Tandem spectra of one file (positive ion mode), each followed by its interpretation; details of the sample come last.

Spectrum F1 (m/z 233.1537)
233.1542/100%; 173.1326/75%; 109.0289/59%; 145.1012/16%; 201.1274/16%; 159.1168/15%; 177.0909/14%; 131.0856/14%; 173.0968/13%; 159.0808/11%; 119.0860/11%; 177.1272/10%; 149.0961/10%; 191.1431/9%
Composition C15H21O2+; not identified further. Retention time: 10.5 min.

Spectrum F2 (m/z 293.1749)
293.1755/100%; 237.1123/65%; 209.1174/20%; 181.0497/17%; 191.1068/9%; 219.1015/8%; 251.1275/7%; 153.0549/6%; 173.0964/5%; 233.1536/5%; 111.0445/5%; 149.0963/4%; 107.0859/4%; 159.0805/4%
Peaks explained: 237.1123 C13H17O4+, 209.1174 C12H17O3+, 181.0497 C9H9O4+. Composition C17H25O4+; not identified further. Retention time: 10.4 min.

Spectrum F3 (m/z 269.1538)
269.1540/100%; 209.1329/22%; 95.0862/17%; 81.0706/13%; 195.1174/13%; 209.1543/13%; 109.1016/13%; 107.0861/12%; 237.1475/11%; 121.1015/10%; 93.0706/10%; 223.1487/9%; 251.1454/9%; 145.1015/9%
Fragment formulas: 209.1329 C16H17+, 95.0862 C7H11+. Composition C18H21O2+; not identified further. Retention time: 10.4 min.

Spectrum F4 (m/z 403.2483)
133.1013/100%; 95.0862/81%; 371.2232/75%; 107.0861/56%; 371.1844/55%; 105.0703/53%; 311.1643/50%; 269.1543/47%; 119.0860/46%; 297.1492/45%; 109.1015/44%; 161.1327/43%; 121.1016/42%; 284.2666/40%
Peaks explained: 371.2232 C23H31O4+, 133.1013 C10H13+, 107.0861 C8H11+, 95.0862 C7H11+. Composition C24H35O5+; not identified further. Retention time: 10.5 min.

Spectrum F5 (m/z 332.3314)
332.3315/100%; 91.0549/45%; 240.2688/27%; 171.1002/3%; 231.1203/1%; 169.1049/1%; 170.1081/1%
Fragment formulas: 240.2688 C16H34N+, 91.0549 C7H7+. Composition C23H42N+; not identified further. Class: Benzene and substituted derivatives. Retention time: 10.4 min.

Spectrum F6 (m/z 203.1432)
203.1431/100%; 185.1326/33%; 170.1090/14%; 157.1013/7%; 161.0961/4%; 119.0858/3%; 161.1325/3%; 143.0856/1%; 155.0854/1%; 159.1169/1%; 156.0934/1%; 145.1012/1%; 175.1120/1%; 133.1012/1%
Composition C14H19O+; not identified further. Retention time: 10.4 min.

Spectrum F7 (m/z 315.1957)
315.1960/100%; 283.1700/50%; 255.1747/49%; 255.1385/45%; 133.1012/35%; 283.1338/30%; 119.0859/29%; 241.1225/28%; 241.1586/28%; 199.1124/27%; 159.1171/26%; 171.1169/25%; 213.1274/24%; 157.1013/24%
Fragments: 283.1700 C19H23O2+, 255.1747 C18H23O+. Composition C20H27O3+; not identified further. Retention time: 10.4 min.

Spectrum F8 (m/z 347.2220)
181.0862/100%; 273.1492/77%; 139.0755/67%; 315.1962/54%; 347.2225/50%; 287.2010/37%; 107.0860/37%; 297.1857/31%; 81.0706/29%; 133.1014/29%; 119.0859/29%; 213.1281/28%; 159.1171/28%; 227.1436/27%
Composition C21H31O4+; not identified further. Retention time: 10.4 min.

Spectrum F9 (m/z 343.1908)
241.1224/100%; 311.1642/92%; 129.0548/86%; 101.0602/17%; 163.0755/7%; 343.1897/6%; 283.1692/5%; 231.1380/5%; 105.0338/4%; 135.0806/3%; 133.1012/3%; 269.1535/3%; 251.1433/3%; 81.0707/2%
Composition C21H27O4+; not identified further. Retention time: 10.5 min.

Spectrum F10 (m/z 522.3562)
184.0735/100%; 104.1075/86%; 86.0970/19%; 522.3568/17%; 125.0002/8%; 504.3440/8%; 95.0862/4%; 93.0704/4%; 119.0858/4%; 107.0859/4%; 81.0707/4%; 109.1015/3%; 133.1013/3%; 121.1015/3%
Level 3: LPC 18:1 | C26H52NO7P | [M+H]+. The chain is known only by its carbons and double bonds. Retention time: 10.4 min.

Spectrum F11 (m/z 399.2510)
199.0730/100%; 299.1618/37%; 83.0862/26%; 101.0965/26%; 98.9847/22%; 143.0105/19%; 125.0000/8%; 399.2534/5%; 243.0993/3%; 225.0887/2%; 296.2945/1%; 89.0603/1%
Peaks explained: 299.1618 C12H28O6P+, 199.0730 C6H16O5P+. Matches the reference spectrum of Tri(butoxyethyl)phosphate. Formula C18H39O7P, ion [M+H]+, structure CCCCOCCOP(=O)(OCCOCCCC)OCCOCCCC. Belongs to Organic acids and derivatives > Organic phosphoric acids and derivatives. Retention time: 10.4 min.

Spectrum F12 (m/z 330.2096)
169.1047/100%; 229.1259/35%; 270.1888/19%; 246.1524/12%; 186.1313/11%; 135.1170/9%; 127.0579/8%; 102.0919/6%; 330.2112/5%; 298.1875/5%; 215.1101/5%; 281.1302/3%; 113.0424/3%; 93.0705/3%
Fragments: 270.1888 C15H28NOS+, 246.1524 C12H24NO2S+, 229.1259 C12H21O2S+, 186.1313 C10H20NS+, 169.1047 C10H17S+, 135.1170 C10H15+. Ion C17H32NO3S+, likely [M+H]+ of C17H31NO3S; structure open. Class: Carboxylic acids and derivatives. Retention time: 10.4 min.

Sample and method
Source given for the study: environmental samples
MS platform: Q Exactive
Preparation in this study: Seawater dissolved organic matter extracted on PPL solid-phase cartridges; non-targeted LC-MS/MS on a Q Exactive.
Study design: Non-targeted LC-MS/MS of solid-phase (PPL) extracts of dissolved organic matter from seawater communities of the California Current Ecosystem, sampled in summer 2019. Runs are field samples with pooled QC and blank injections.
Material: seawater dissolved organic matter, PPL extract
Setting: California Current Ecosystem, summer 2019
Extract: PPL solid-phase extraction
Dataset: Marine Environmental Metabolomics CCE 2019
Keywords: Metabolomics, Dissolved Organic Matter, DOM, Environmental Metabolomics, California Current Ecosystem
